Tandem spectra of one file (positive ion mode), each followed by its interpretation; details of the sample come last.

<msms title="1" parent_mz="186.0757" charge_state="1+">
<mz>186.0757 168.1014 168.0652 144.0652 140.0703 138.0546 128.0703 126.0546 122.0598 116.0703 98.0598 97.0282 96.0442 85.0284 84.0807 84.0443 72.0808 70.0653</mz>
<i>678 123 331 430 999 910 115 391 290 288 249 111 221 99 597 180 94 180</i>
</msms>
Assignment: Ion formula C8H12NO4+; adduct and structure open. Confidence 1.00. Observed at 19 s.

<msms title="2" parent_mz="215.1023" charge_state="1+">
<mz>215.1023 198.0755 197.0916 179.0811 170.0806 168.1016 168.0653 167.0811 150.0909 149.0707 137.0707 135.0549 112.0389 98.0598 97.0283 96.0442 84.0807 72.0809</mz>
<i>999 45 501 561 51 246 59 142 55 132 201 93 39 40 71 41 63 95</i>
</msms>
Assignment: Ion formula C9H15N2O4+; adduct and structure open. Confidence 0.97. Observed at 19 s.

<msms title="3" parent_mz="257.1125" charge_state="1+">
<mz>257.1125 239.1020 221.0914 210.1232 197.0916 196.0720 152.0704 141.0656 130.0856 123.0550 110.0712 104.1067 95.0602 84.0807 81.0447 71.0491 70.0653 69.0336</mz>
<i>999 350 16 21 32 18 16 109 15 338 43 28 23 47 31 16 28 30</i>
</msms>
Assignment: Ion formula C11H17N2O5+; adduct and structure open. Confidence 0.99. Observed at 19 s.

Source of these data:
Sample origin: Mus musculus
Acquired on: Q Exactive
Study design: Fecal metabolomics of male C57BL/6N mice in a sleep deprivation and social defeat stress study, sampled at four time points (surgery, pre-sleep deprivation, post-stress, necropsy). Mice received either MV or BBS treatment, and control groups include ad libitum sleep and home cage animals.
This injection: sleep: sleep deprivation; time: pre sleep deprivation; extract: methanol-water (1:1); latitude and longitude as deposited: 42.06 N, 87.67 W; strain: C57BL/6N; method: C18 reverse phase, positive mode, Q Exactive; material: stool; treatment: BBS (control)
Title: ONR Primary - Stool
Tags: sleep, GNPS, ONR, Stool, Metabolomics
